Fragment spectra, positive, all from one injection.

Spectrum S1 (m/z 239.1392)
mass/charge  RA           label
70.066       2
86.096       3
88.076       2
124.076      3
134.060      32           C8H8NO+ (C4H11NO2 lost)
140.071      13           C7H10NO2+ (C5H9NO lost)
150.056      2
151.087      4
152.071      100          C8H10NO2+ (C4H9NO lost)
153.074      9
169.098      3
197.129      3
206.082      2
207.150      4
239.139      15           C12H19N2O3+ precursor
ID: Ion C12H19N2O3+, likely [M+H]+ of C12H18N2O3; structure open. RT 3.0 min.
Possible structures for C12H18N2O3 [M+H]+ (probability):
- CCCC(=O)NCc1c(CO)cnc(C)c1O (in silico), p=7%
- Cc1ncc(CO)c(CNC(=O)C(C)C)c1O, p=5%
- not listed, p=88%

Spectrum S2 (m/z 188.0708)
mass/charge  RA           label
66.019       9
70.065       19
84.959       20
98.060       9
106.993      19
112.991      13
115.053      17
117.069      8            C9H9+ (C2HNO2 lost)
118.065      100          C8H8N+ (C3H2O2 lost)
130.066      10           C9H8N+ (C2H2O2 lost)
142.066      11           C10H8N+ (CH2O2 lost)
143.073      16           C10H9N+•
144.067      12
144.080      33           C10H10N+ (CO2 lost)
146.060      37           C9H8NO+ (C2H2O lost)
170.062      20
171.091      8
186.092      8
ID: Ion formula C11H10NO2+; adduct and structure open. RT 3.0 min.

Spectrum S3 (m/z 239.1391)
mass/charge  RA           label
86.097       4
88.076       4
124.076      5            C7H10NO+ (C5H9NO2 lost)
134.060      38           C8H8NO+ (C4H11NO2 lost)
135.063      3
140.071      12           C7H10NO2+ (C5H9NO lost)
151.087      4            C8H11N2O+ (C4H8O2 lost)
152.071      100          C8H10NO2+ (C4H9NO lost)
153.074      11
169.097      3
206.081      5
207.150      4
239.140      21           C12H19N2O3+ precursor
ID: Ion C12H19N2O3+, likely [M+H]+ of C12H18N2O3; structure open. Class: Pyridines and derivatives. RT 2.9 min.
Possible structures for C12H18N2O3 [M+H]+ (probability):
- CCCC(=O)NCc1c(CO)cnc(C)c1O (in silico), p=7%
- Cc1ncc(CO)c(CNC(=O)C(C)C)c1O, p=5%
- not listed, p=88%

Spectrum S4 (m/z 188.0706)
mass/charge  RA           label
70.065       25
84.960       12
91.055       16           C7H7+ (C4H3NO2 lost)
98.975       12
106.992      26
112.075      12
112.992      14
117.070      13           C9H9+ (C2HNO2 lost)
118.065      100          C8H8N+ (C3H2O2 lost)
119.068      16
143.073      46           C10H9N+•
144.081      33           C10H10N+ (CO2 lost)
146.060      48           C9H8NO+ (C2H2O lost)
158.097      13
170.062      15
170.096      19
171.092      30
186.091      16
ID: Ion formula C11H10NO2+; adduct and structure open. RT 2.9 min.

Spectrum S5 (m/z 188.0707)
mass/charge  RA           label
70.066       11
81.034       8            C5H5O+ (C6H5NO lost)
84.959       14
91.055       11           C7H7+ (C4H3NO2 lost)
98.977       13
106.992      9
112.991      8
115.053      8
116.975      9
117.069      7            C9H9+ (C2HNO2 lost)
118.066      100          C8H8N+ (C3H2O2 lost)
119.070      8
143.072      18           C10H9N+•
144.081      19           C10H10N+ (CO2 lost)
146.060      25           C9H8NO+ (C2H2O lost)
170.064      14
171.093      9
186.092      13
ID: Ion formula C11H10NO2+; adduct and structure open. RT 3.0 min.

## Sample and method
Species: Streptomyces
Acquired on: maXis
Preparation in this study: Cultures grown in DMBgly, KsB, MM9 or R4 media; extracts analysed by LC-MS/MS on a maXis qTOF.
This injection: strain: DH12; medium: R4
Title: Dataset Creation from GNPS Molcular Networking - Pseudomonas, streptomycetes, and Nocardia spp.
